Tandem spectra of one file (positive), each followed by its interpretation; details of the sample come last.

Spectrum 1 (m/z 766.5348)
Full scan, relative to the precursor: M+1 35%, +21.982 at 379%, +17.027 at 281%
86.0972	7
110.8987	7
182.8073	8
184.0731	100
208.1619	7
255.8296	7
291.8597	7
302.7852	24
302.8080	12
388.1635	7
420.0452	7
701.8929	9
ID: The ion is best explained as C43H77NO8P+. Observed at 9.8 min. Collision energy 30.
Peak formulas, by exact mass: 86.0972 = C5H12N+; 184.0731 = C5H15NO4P+

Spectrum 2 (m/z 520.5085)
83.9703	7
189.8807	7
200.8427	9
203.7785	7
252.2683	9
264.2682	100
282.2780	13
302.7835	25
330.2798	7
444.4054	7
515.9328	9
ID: Lipid: Cer 18:1;O2/16:0 (C34H67NO3, [M+H-H2O]+). Double-bond positions are not determined. Observed at 10.1 min. Collision energy 30.
Peak formulas, by exact mass: 252.2683 = C17H34N+

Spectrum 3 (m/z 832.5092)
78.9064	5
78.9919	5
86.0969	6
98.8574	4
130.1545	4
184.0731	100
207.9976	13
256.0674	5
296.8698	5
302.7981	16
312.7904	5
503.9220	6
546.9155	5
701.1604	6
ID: Ion formula C44H76NNaO10P+; adduct and structure open. Another ion of the same compound would help confirm this. (p = 0.97). Observed at 10.1 min. Collision energy 30.
Peak formulas, by exact mass: 86.0969 = C5H12N+; 207.9976 = C3H8NNaO6P+

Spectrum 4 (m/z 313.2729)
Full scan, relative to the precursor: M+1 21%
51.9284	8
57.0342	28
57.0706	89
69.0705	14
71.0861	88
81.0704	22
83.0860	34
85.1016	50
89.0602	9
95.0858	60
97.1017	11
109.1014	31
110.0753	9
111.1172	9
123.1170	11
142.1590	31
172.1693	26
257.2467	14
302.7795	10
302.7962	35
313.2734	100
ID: Ion formula C19H37O3+; adduct and structure open. Possibly formed in the source. (p = 1.00). Observed at 10.3 min. Collision energy 30.
Peak formulas, by exact mass: 57.0342 = C3H5O+; 57.0706 = C4H9+; 69.0705 = C5H9+; 71.0861 = C5H11+; 81.0704 = C6H9+; 83.0860 = C6H11+; 85.1016 = C6H13+; 95.0858 = C7H11+; 97.1017 = C7H13+; 109.1014 = C8H13+; 111.1172 = C8H15+; 123.1170 = C9H15+ (C10H22O3 lost); 313.2734 = precursor

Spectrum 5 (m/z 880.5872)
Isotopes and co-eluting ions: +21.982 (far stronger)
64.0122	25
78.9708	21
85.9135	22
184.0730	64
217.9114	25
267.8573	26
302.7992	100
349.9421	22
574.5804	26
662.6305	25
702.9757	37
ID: PC 44:11, C52H82NO8P, [M+H]+; phosphatidylcholine by its class-specific fragments. Only the total of carbons and double bonds is known. Observed at 9.9 min. Collision energy 30.
Peak formulas, by exact mass: 184.0730 = C5H15NO4P+

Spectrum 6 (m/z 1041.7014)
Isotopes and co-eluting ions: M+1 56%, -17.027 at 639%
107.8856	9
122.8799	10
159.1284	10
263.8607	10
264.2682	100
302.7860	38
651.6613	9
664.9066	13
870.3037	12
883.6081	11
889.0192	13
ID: Ion formula C52H101N2O18+; adduct and structure open. Another ion of the same compound would help confirm this. (p = 0.97). Observed at 10.2 min. Collision energy 30.
Peak formulas, by exact mass: 264.2682 = C18H34N+

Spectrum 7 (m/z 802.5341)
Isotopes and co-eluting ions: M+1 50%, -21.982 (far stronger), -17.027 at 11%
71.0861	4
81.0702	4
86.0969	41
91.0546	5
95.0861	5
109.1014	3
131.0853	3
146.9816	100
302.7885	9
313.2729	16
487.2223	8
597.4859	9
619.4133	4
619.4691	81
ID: Likely formula C44H78NO8P ([M+Na]+, ion C44H78NNaO8P+). Class: Glycerophospholipids. (p = 0.91). Observed at 10.2 min. Collision energy 30.
Peak formulas, by exact mass: 86.0969 = C5H12N+; 91.0546 = C7H7+; 95.0861 = C7H11+; 146.9816 = C2H5NaO4P+; 487.2223 = C25H37NaO6P+; 619.4691 = C32H69NaO7P+ (C12H9NO lost)

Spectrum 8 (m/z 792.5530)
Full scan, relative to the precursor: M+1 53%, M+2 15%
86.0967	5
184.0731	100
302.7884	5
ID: Ion formula C45H79NO8P+; adduct and structure open. (p = 0.99). Observed at 9.9 min. Collision energy 30.
Peak formulas, by exact mass: 86.0967 = C5H12N+; 184.0731 = C5H15NO4P+

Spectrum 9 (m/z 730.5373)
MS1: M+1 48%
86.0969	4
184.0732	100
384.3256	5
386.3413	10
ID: PC 32:2, C40H76NO8P, [M+H]+; phosphatidylcholine by its class-specific fragments. Only the total of carbons and double bonds is known. Observed at 10.3 min. Collision energy 30.
Peak formulas, by exact mass: 86.0969 = C5H12N+; 184.0732 = C5H15NO4P+

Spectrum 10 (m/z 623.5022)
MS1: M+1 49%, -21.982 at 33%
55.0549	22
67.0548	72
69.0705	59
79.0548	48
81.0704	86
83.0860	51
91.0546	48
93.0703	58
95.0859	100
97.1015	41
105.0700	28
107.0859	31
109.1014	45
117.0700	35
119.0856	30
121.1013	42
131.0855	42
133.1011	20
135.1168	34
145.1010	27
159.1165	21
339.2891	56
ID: Ion formula C41H67O4+; adduct and structure open. (p = 0.97). Observed at 10.3 min. Collision energy 30.
Peak formulas, by exact mass: 55.0549 = C4H7+; 67.0548 = C5H7+; 69.0705 = C5H9+; 79.0548 = C6H7+; 81.0704 = C6H9+; 83.0860 = C6H11+; 91.0546 = C7H7+; 93.0703 = C7H9+; 95.0859 = C7H11+; 97.1015 = C7H13+; 105.0700 = C8H9+; 107.0859 = C8H11+; 109.1014 = C8H13+; 117.0700 = C9H9+; 119.0856 = C9H11+; 121.1013 = C9H13+; 131.0855 = C10H11+; 133.1011 = C10H13+; 135.1168 = C10H15+; 145.1010 = C11H13+; 159.1165 = C12H15+

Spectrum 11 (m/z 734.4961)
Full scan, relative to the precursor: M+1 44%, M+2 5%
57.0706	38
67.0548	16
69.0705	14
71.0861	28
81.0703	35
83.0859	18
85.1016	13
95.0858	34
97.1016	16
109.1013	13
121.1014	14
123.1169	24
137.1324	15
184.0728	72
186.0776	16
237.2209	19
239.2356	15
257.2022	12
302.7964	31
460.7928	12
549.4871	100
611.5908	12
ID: Fragments are those of a phosphatidylserine. Mass fits PS 32:1, C38H72NO10P, as [M+H]+. Observed at 9.9 min. Collision energy 30.
Peak formulas, by exact mass: 57.0706 = C4H9+; 67.0548 = C5H7+; 69.0705 = C5H9+; 71.0861 = C5H11+; 81.0703 = C6H9+; 83.0859 = C6H11+; 85.1016 = C6H13+; 95.0858 = C7H11+; 97.1016 = C7H13+; 109.1013 = C8H13+; 121.1014 = C9H13+; 123.1169 = C9H15+; 137.1324 = C10H17+; 237.2209 = C16H29O+

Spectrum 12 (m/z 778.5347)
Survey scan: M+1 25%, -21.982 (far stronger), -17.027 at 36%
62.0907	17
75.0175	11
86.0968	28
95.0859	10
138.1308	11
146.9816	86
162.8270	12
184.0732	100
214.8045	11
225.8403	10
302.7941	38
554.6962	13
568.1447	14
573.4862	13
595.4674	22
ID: Ion formula C42H78NNaO8P+; adduct and structure open. Class: Glycerophospholipids. (p = 0.97). Observed at 10.0 min. Collision energy 30.
Peak formulas, by exact mass: 86.0968 = C5H12N+; 95.0859 = C7H11+; 146.9816 = C2H5NaO4P+; 573.4862 = C35H66NaO4+

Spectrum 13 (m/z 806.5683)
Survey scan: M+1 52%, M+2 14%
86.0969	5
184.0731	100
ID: [M+H]+ of PC 38:6, C46H80NO8P. (p = 0.96). Observed at 10.3 min. Collision energy 30.
Peak formulas, by exact mass: 86.0969 = C5H12N+; 184.0731 = C5H15NO4P+

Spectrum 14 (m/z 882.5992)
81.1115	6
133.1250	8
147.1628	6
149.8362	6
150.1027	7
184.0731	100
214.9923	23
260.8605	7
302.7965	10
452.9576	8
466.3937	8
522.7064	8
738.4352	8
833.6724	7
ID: [M+H]+ of PC 44:10, C52H84NO8P (rule-based lipid annotation). Only the total of carbons and double bonds is known. Observed at 10.1 min. Collision energy 30.
Peak formulas, by exact mass: 184.0731 = C5H15NO4P+

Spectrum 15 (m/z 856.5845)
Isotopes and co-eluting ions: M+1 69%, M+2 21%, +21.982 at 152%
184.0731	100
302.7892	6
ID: PC 42:9, C50H82NO8P, [M+H]+; phosphatidylcholine by its class-specific fragments. Sum composition; the individual chains are not resolved. Observed at 9.8 min. Collision energy 30.
Peak formulas, by exact mass: 184.0731 = C5H15NO4P+

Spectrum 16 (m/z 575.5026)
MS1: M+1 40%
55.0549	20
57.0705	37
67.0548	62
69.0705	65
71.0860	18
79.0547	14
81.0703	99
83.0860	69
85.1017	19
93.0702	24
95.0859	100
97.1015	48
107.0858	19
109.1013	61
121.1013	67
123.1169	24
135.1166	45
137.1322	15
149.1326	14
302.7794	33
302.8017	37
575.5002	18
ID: Ion formula C37H67O4+; adduct and structure open. (p = 1.00). Observed at 10.1 min. Collision energy 30.
Peak formulas, by exact mass: 55.0549 = C4H7+; 57.0705 = C4H9+; 67.0548 = C5H7+; 69.0705 = C5H9+; 71.0860 = C5H11+; 79.0547 = C6H7+; 81.0703 = C6H9+; 83.0860 = C6H11+; 85.1017 = C6H13+; 93.0702 = C7H9+; 95.0859 = C7H11+; 97.1015 = C7H13+; 107.0858 = C8H11+; 109.1013 = C8H13+; 121.1013 = C9H13+; 123.1169 = C9H15+; 135.1166 = C10H15+; 137.1322 = C10H17+; 149.1326 = C11H17+; 575.5002 = precursor

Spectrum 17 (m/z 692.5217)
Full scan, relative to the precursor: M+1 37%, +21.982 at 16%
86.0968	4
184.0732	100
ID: [M+H]+ of PC 29:0, C37H74NO8P. (p = 0.97). Observed at 10.1 min. Collision energy 30.
Peak formulas, by exact mass: 184.0732 = C5H15NO4P+

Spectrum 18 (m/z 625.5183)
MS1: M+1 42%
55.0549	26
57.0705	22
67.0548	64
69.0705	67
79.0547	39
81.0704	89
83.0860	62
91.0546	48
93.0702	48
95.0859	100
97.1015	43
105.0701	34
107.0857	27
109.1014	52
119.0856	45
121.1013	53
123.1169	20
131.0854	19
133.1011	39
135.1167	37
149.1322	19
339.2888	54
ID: Ion formula C41H69O4+; adduct and structure open. Class: Glycerolipids. (p = 0.99). Observed at 9.9 min. Collision energy 30.
Peak formulas, by exact mass: 55.0549 = C4H7+; 57.0705 = C4H9+; 67.0548 = C5H7+; 69.0705 = C5H9+; 79.0547 = C6H7+; 81.0704 = C6H9+; 83.0860 = C6H11+; 91.0546 = C7H7+; 93.0702 = C7H9+; 95.0859 = C7H11+; 97.1015 = C7H13+; 105.0701 = C8H9+; 107.0857 = C8H11+; 109.1014 = C8H13+; 119.0856 = C9H11+; 121.1013 = C9H13+; 123.1169 = C9H15+; 131.0854 = C10H11+; 133.1011 = C10H13+; 135.1167 = C10H15+; 149.1322 = C11H17+

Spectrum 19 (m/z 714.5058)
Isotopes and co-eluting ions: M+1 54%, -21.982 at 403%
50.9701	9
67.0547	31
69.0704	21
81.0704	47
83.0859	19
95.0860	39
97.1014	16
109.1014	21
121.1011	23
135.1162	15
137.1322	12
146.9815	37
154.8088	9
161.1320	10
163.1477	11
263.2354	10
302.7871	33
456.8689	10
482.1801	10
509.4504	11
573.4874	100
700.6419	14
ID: Ion formula C39H73NO8P+; adduct and structure open. Class: Glycerophospholipids. (p = 0.97). Observed at 10.1 min. Collision energy 30.
Peak formulas, by exact mass: 67.0547 = C5H7+; 69.0704 = C5H9+; 81.0704 = C6H9+; 83.0859 = C6H11+; 95.0860 = C7H11+; 97.1014 = C7H13+; 109.1014 = C8H13+; 121.1011 = C9H13+; 135.1162 = C10H15+; 137.1322 = C10H17+; 161.1320 = C12H17+; 163.1477 = C12H19+; 573.4874 = C37H65O4+ (C2H8NO4P lost)

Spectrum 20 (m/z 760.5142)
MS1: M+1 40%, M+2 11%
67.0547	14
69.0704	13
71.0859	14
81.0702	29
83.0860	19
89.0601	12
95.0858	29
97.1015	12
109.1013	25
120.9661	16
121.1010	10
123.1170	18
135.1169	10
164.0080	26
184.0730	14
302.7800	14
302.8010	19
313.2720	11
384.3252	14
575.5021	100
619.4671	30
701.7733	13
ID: PS 34:2, C40H74NO10P, [M+H]+; phosphatidylserine by its class-specific fragments. Observed at 10.2 min. Collision energy 30.
Peak formulas, by exact mass: 67.0547 = C5H7+; 69.0704 = C5H9+; 71.0859 = C5H11+; 81.0702 = C6H9+; 83.0860 = C6H11+; 95.0858 = C7H11+; 97.1015 = C7H13+; 109.1013 = C8H13+; 121.1010 = C9H13+; 123.1170 = C9H15+; 135.1169 = C10H15+

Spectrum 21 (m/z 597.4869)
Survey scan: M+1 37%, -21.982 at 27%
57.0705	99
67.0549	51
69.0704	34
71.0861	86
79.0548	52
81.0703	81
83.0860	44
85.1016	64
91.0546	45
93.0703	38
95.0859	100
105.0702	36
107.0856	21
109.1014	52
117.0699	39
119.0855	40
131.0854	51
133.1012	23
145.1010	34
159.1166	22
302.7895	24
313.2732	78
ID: Ion formula C39H65O4+; adduct and structure open. (p = 0.93). Observed at 10.3 min. Collision energy 30.
Peak formulas, by exact mass: 57.0705 = C4H9+; 67.0549 = C5H7+; 69.0704 = C5H9+; 71.0861 = C5H11+; 79.0548 = C6H7+; 81.0703 = C6H9+; 83.0860 = C6H11+; 85.1016 = C6H13+; 91.0546 = C7H7+; 93.0703 = C7H9+; 95.0859 = C7H11+; 105.0702 = C8H9+; 107.0856 = C8H11+; 109.1014 = C8H13+; 117.0699 = C9H9+; 119.0855 = C9H11+; 131.0854 = C10H11+; 133.1012 = C10H13+; 145.1010 = C11H13+; 159.1166 = C12H15+

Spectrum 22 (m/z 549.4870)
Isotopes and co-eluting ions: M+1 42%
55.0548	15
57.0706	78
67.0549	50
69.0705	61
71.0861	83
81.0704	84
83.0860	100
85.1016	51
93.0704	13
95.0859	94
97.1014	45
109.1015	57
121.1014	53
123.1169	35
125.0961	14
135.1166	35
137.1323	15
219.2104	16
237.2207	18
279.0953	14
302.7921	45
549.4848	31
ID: Ion formula C35H65O4+; adduct and structure open. (p = 1.00). Observed at 10.1 min. Collision energy 30.
Peak formulas, by exact mass: 55.0548 = C4H7+; 57.0706 = C4H9+; 67.0549 = C5H7+; 69.0705 = C5H9+; 71.0861 = C5H11+; 81.0704 = C6H9+; 83.0860 = C6H11+; 85.1016 = C6H13+; 93.0704 = C7H9+; 95.0859 = C7H11+; 97.1014 = C7H13+; 109.1015 = C8H13+; 121.1014 = C9H13+; 123.1169 = C9H15+; 125.0961 = C8H13O+; 135.1166 = C10H15+; 137.1323 = C10H17+; 219.2104 = C16H27+; 549.4848 = precursor

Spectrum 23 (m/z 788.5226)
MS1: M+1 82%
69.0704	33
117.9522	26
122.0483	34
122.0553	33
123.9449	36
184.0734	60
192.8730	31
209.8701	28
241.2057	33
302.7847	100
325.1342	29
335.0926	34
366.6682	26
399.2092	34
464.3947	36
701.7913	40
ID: Formula only (level 4): ion C45H75NO8P+; adduct uncertain. Observed at 10.2 min. Collision energy 30.
Peak formulas, by exact mass: 69.0704 = C5H9+; 184.0734 = C5H15NO4P+; 335.0926 = C20H15O5+; 399.2092 = C24H32O3P+

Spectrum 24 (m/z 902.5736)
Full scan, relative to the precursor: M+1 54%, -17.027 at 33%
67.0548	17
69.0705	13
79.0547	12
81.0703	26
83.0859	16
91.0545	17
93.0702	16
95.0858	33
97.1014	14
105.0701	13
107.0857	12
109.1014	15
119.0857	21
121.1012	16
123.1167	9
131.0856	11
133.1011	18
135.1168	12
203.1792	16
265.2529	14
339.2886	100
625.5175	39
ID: [M+NH4]+ of PI 38:5, C47H81O13P (rule-based lipid annotation). Only the total of carbons and double bonds is known. Observed at 9.8 min. Collision energy 30.
Peak formulas, by exact mass: 67.0548 = C5H7+; 69.0705 = C5H9+; 79.0547 = C6H7+; 81.0703 = C6H9+; 83.0859 = C6H11+; 91.0545 = C7H7+; 93.0702 = C7H9+; 95.0858 = C7H11+; 97.1014 = C7H13+; 105.0701 = C8H9+; 107.0857 = C8H11+; 109.1014 = C8H13+; 119.0857 = C9H11+; 121.1012 = C9H13+; 123.1167 = C9H15+; 131.0856 = C10H11+; 133.1011 = C10H13+; 135.1168 = C10H15+; 203.1792 = C15H23+; 265.2529 = C18H33O+; 625.5175 = C34H74O7P+

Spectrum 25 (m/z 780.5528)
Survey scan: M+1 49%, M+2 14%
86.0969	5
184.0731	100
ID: Likely formula C44H78NO8P ([M+H]+, ion C44H79NO8P+). Class: Glycerophospholipids. (p = 1.00). Observed at 10.1 min. Collision energy 30.
Peak formulas, by exact mass: 86.0969 = C5H12N+; 184.0731 = C5H15NO4P+

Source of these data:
Mass spectrometer: Thermo Q Exactive HF-X Orbitrap
Run type: pooled QC
Method: data-dependent MS2, positive mode
Sample metadata: material: Hep3B Cells; chromatography: Reversed phase; Thermo Accucore C30 (150 x 2.1mm,2.6um)
Title: Hep3B PNPLA3 wild type and PNPLA3(I148M) lipidomics
